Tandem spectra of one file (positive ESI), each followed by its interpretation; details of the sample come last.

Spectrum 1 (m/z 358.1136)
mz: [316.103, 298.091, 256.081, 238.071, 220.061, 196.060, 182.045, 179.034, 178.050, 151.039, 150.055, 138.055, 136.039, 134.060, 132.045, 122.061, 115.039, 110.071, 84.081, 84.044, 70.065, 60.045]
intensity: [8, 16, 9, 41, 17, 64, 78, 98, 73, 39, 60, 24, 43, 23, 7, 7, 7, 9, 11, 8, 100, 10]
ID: Ion formula C15H20NO9+; adduct and structure open. Class: Carboxylic acids and derivatives. Eluted at 0.7 min.
Peaks: 60.045 = C2H6NO+; 70.065 = C4H8N+; 84.044 = C4H6NO+; 84.081 = C5H10N+; 115.039 = C5H7O3+; 122.061 = C7H8NO+; 132.045 = C8H6NO+; 134.060 = C8H8NO+; 136.039 = C7H6NO2+; 138.055 = C7H8NO2+; 150.055 = C8H8NO2+; 151.039 = C8H7O3+; 178.050 = C9H8NO3+; 179.034 = C9H7O4+; 182.045 = C8H8NO4+; 196.060 = C9H10NO4+; 220.061 = C11H10NO4+; 238.071 = C11H12NO5+; 256.081 = C11H14NO6+; 298.091 = C13H16NO7+; 316.103 = C13H18NO8+

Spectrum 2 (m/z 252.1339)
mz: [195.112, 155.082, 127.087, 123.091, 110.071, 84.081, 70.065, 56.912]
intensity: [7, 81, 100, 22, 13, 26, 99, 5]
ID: Best ion formula, uncertain: C12H18N3O3+. Eluted at 0.8 min.
Peaks: 70.065 = C4H8N+; 84.081 = C5H10N+; 110.071 = C5H8N3+; 123.091 = C7H11N2+; 127.087 = C6H11N2O+; 155.082 = C7H11N2O2+; 195.112 = C10H15N2O2+

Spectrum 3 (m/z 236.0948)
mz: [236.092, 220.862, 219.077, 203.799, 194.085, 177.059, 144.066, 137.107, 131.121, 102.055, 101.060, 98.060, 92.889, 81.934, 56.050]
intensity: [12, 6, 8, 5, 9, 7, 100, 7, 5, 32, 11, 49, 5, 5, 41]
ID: Ion formula C9H18NO4S+; adduct and structure open. Class: Carboxylic acids and derivatives. Eluted at 0.8 min.
Peaks: 56.050 = C3H6N+; 98.060 = C5H8NO+; 101.060 = C5H9O2+; 102.055 = C4H8NO2+; 144.066 = C6H10NO3+; 177.059 = C7H13O3S+; 194.085 = C7H16NO3S+; 236.092 = precursor

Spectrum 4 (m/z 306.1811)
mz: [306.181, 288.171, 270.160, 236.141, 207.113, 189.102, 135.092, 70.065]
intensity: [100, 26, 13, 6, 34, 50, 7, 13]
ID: Ion C16H24N3O3+, likely [M+H]+ of C16H23N3O3; structure open. Eluted at 1.2 min.
Peaks: 70.065 = C4H8N+; 135.092 = C8H11N2+; 189.102 = C11H13N2O+; 207.113 = C11H15N2O2+; 236.141 = C14H20O3+•; 270.160 = C16H20N3O+; 288.171 = C16H22N3O2+; 306.181 = precursor

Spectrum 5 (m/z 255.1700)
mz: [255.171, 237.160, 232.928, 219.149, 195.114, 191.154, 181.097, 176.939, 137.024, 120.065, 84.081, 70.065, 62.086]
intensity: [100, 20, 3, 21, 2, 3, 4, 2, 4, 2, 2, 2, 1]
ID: Ion formula C13H23N2O3+; adduct and structure open. Eluted at 2.2 min.
Peaks: 70.065 = C4H8N+; 84.081 = C5H10N+; 120.065 = C4H10NO3+; 137.024 = C7H5O3+; 181.097 = C9H13N2O2+; 191.154 = C12H19N2+; 219.149 = C13H19N2O+; 237.160 = C13H21N2O2+; 255.171 = precursor

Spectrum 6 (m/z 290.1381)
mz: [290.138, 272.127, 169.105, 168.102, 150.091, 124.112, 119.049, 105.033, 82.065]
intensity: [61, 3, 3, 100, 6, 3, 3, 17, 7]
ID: Benzoylecgonine, C16H19NO4, [M+H]+, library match (level 2). SMILES CN1C2CCC1C(C(=O)O)C(OC(=O)c1ccccc1)C2. (Benzenoids > Benzene and substituted derivatives). Eluted at 2.5 min.
Peaks: 82.065 = C5H8N+; 105.033 = C7H5O+ benzoyl; 119.049 = C8H7O+; 124.112 = C8H14N+; 150.091 = C9H12NO+; 168.102 = C9H14NO2+; 272.127 = C16H18NO3+; 290.138 = precursor

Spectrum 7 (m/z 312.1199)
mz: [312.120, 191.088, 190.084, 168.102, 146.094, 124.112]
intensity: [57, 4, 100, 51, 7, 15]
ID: [M+Na]+ of C16H19NO4: Benzoylecgonine, CN1C2CCC1C(C(=O)O)C(OC(=O)c1ccccc1)C2. Class: Benzene and substituted derivatives. Eluted at 2.5 min.
Peaks: 124.112 = C8H14N+; 146.094 = C8H13NNa+; 168.102 = C9H14NO2+; 190.084 = C9H13NNaO2+; 312.120 = precursor
Structure candidates for C16H19NO4 [M+Na]+, most likely first: Benzoylecgonine, CN1C2CCC1C(C(=O)O)C(OC(=O)c1ccccc1)C2: 0.93; something else: 0.07

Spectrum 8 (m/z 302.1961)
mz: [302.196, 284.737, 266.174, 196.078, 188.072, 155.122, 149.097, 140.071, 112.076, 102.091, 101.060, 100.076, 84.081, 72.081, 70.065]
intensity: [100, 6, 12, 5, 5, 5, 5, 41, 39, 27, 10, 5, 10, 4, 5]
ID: Ion formula C15H28NO5+; adduct and structure open. Eluted at 2.6 min.
Peaks: 70.065 = C4H8N+; 72.081 = C4H10N+; 84.081 = C5H10N+; 100.076 = C5H10NO+; 101.060 = C5H9O2+; 102.091 = C5H12NO+; 112.076 = C6H10NO+; 140.071 = C7H10NO2+; 266.174 = C15H24NO3+; 302.196 = precursor

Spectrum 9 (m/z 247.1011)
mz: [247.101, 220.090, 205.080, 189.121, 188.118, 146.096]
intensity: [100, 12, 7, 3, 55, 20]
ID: Ion formula C12H15N4S+; adduct and structure open. Eluted at 2.7 min.
Peaks: 146.096 = C10H12N+; 188.118 = C11H14N3+; 205.080 = C11H13N2S+; 220.090 = C11H14N3S+; 247.101 = precursor

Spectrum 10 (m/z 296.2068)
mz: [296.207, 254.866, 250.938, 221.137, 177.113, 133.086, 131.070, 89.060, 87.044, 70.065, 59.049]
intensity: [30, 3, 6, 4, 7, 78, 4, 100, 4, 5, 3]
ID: Ion formula C13H30NO6+; adduct and structure open. Eluted at 2.7 min.
Peaks: 70.065 = C4H8N+; 87.044 = C4H7O2+; 89.060 = C4H9O2+; 131.070 = C6H11O3+; 133.086 = C6H13O3+; 177.113 = C8H17O4+; 221.137 = C10H21O5+; 296.207 = precursor

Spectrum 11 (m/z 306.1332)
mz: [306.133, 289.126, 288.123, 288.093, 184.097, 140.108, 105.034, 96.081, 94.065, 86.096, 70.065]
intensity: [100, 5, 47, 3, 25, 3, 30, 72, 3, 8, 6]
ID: Ion C16H20NO5+, likely [M+H]+ of C16H19NO5; structure open. Eluted at 2.8 min.
Peaks: 70.065 = C4H8N+; 86.096 = C5H12N+; 94.065 = C6H8N+; 96.081 = C6H10N+; 105.034 = C7H5O+; 140.108 = C8H14NO+; 184.097 = C9H14NO3+; 288.123 = C16H18NO4+; 306.133 = precursor
Structure candidates for C16H19NO5 [M+H]+, most likely first: CN1C2CCC1C(OC(=O)c1ccccc1)(C(=O)O)C(O)C2: 0.26; CN1C2CCC1(OC(=O)c1ccccc1)C(C(=O)O)C(O)C2: 0.06; CN1C2CCC1C(C(=O)O)(C(=O)c1ccccc1)C(O)(O)C2: 0.05; CN1C2CCC1C(O)(C(=O)O)C(OC(=O)c1ccccc1)C2 (in silico): 0.03; something else: 0.60

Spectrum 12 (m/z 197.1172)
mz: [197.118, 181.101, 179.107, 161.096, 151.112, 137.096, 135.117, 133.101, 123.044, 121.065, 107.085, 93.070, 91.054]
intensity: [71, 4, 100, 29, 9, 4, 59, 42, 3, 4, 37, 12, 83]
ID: C11H16O3, seen as [M+H]+. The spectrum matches Loliolide, CC1(C)CC(O)CC2(C)OC(=O)C=C12 (MSI level 2). Class: Organoheterocyclic compounds > Benzofurans. Eluted at 3.0 min.
Peaks: 91.054 = C7H7+; 93.070 = C7H9+; 107.085 = C8H11+; 121.065 = C8H9O+; 123.044 = C7H7O2+; 133.101 = C10H13+; 135.117 = C10H15+; 137.096 = C9H13O+; 151.112 = C10H15O+; 161.096 = C11H13O+; 179.107 = C11H15O2+; 197.118 = precursor

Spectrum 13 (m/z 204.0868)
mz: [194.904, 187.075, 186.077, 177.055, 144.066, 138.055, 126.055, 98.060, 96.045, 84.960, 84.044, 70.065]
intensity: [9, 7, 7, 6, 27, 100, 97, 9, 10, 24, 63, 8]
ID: Level 2: N-acetylglucosamine | C8H15NO6 | [M+H-H2O]+ | CC(=O)NC1C(O)OC(CO)C(O)C1O. (Organic oxygen compounds > Organooxygen compounds). Eluted at 3.0 min.
Peaks: 84.044 = C4H6NO+; 96.045 = C5H6NO+; 98.060 = C5H8NO+; 126.055 = C6H8NO2+; 138.055 = C7H8NO2+; 144.066 = C6H10NO3+; 186.077 = C8H12NO4+

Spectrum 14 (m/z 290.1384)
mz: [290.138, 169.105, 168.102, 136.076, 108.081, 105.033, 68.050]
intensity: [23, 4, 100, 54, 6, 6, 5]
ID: Norcocaine, C16H19NO4, [M+H]+, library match (level 2). SMILES COC(=O)C1C2CCC(CC1OC(=O)c1ccccc1)N2. Compound class: Benzenoids > Benzene and substituted derivatives. Eluted at 3.2 min.
Peaks: 68.050 = C4H6N+; 105.033 = C7H5O+ benzoyl; 108.081 = C7H10N+; 136.076 = C8H10NO+; 168.102 = C9H14NO2+; 290.138 = precursor

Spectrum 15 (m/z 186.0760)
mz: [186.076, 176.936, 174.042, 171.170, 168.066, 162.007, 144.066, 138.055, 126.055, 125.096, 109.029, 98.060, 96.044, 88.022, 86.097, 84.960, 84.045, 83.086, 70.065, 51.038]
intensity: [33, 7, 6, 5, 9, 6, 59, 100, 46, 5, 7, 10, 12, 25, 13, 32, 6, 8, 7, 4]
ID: Ion formula C8H12NO4+; adduct and structure open. Class: Organooxygen compounds. Eluted at 3.2 min.
Peaks: 70.065 = C4H8N+; 83.086 = C6H11+; 84.045 = C4H6NO+; 86.097 = C5H12N+; 96.044 = C5H6NO+; 98.060 = C5H8NO+; 109.029 = C6H5O2+; 126.055 = C6H8NO2+; 138.055 = C7H8NO2+; 144.066 = C6H10NO3+; 168.066 = C8H10NO3+; 186.076 = precursor

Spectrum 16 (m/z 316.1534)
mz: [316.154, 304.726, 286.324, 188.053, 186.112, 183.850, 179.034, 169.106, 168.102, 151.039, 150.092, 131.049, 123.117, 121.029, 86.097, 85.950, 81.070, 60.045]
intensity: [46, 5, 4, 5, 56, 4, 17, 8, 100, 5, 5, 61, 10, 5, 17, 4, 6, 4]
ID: Ion C18H22NO4+, likely [M+H]+ of C18H21NO4; structure open. Class: Cinnamic acids and derivatives. Eluted at 3.2 min.
Peaks: 60.045 = C2H6NO+; 81.070 = C6H9+; 86.097 = C5H12N+; 121.029 = C7H5O2+; 123.117 = C9H15+; 131.049 = C9H7O+; 151.039 = C8H7O3+; 168.102 = C9H14NO2+; 179.034 = C9H7O4+; 186.112 = C9H16NO3+; 316.154 = precursor
Structure candidates for C18H21NO4 [M+H]+, most likely first: CN1C2CCC1C(C(=O)O)C(OC(=O)C=Cc1ccccc1)C2: 0.44; COC(=O)C1C2CCC(CC1OC(=O)C=Cc1ccccc1)N2 (in silico): 0.03; something else: 0.53

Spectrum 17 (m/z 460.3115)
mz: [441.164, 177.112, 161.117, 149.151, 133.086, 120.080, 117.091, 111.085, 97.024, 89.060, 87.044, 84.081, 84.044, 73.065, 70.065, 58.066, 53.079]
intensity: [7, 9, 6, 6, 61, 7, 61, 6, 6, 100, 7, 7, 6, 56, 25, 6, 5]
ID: Ion formula C20H46NO10+; adduct and structure open. Class: Organooxygen compounds. Eluted at 3.2 min.
Peaks: 73.065 = C4H9O+; 87.044 = C4H7O2+; 89.060 = C4H9O2+; 117.091 = C6H13O2+; 133.086 = C6H13O3+; 161.117 = C8H17O3+; 177.112 = C8H17O4+

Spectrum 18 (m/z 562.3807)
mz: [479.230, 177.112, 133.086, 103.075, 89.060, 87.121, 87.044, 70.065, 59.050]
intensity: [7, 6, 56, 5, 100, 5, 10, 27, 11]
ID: Ion formula C25H56NO12+; adduct and structure open. Class: Organooxygen compounds. Eluted at 3.5 min.
Peaks: 59.050 = C3H7O+; 87.044 = C4H7O2+; 89.060 = C4H9O2+; 103.075 = C5H11O2+; 133.086 = C6H13O3+; 177.112 = C8H17O4+

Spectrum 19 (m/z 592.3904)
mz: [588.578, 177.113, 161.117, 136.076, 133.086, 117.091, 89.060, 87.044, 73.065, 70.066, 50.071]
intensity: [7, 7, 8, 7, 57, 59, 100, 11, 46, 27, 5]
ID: Ion formula C26H58NO13+; adduct and structure open. Class: Organooxygen compounds. Eluted at 3.5 min.
Peaks: 73.065 = C4H9O+; 87.044 = C4H7O2+; 89.060 = C4H9O2+; 117.091 = C6H13O2+; 133.086 = C6H13O3+; 161.117 = C8H17O3+

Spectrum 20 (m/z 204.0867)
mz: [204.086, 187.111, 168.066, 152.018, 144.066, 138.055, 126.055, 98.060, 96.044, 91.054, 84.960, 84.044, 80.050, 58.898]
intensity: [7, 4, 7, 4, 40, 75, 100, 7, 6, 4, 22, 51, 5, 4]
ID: C8H15NO6, seen as [M+H-H2O]+. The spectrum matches N-acetylglucosamine, CC(=O)NC1C(O)OC(CO)C(O)C1O (MSI level 2). Class: Organooxygen compounds. Eluted at 3.5 min.
Peaks: 84.044 = C4H6NO+; 96.044 = C5H6NO+; 98.060 = C5H8NO+; 126.055 = C6H8NO2+; 138.055 = C7H8NO2+; 144.066 = C6H10NO3+; 168.066 = C8H10NO3+; 204.086 = precursor

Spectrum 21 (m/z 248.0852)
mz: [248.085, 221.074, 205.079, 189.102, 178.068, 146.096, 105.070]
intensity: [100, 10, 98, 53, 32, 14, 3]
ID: Ion formula C12H14N3OS+; adduct and structure open. Eluted at 3.7 min.
Peaks: 146.096 = C10H12N+; 178.068 = C10H12NS+; 189.102 = C11H13N2O+; 205.079 = C11H13N2S+; 221.074 = C11H13N2OS+; 248.085 = precursor

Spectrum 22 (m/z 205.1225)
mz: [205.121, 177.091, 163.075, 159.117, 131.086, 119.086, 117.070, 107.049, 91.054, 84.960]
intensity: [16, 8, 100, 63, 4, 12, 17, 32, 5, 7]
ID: Ion formula C13H17O2+; adduct and structure open. Class: Phenylpropanoic acids. Eluted at 3.7 min.
Peaks: 91.054 = C7H7+; 107.049 = C7H7O+; 117.070 = C9H9+; 119.086 = C9H11+; 159.117 = C12H15+; 163.075 = C10H11O2+; 177.091 = C11H13O2+; 205.121 = precursor

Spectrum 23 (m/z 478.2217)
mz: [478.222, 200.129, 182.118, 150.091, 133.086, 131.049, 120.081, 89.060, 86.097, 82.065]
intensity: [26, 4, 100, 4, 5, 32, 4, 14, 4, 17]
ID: Ion formula C28H32NO6+; adduct and structure open. Eluted at 3.7 min.
Peaks: 82.065 = C5H8N+; 131.049 = C9H7O+; 150.091 = C9H12NO+; 182.118 = C10H16NO2+; 200.129 = C10H18NO3+; 478.222 = precursor

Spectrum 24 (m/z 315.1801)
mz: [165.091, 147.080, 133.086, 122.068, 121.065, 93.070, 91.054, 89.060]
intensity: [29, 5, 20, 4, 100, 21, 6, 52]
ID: Ion formula C16H27O6+; adduct and structure open. Class: Phenol ethers. Eluted at 3.8 min.
Peaks: 89.060 = C4H9O2+; 91.054 = C7H7+; 93.070 = C7H9+; 121.065 = C8H9O+; 133.086 = C6H13O3+; 147.080 = C10H11O+; 165.091 = C10H13O2+

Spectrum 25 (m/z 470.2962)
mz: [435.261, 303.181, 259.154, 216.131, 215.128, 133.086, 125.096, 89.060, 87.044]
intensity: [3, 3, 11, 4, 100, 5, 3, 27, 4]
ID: Ion C21H44NO10+, likely [M+NH4]+ of C21H40O10; structure open. Eluted at 3.9 min.
Peaks: 87.044 = C4H7O2+; 89.060 = C4H9O2+; 133.086 = C6H13O3+; 215.128 = C11H19O4+
Structure candidates for C21H40O10 [M+NH4]+, most likely first: O=C(O)CCCCCCCC(=O)OCCOCCOCCOCCOCCOCCO (in silico): 0.21; something else: 0.79

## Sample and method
Source: Homo sapiens
Mass spectrometer: Q Exactive
Material: saliva
Extract: 80% methanol
Time: 19:00 h
Dataset: SEED - Saliva Dataset
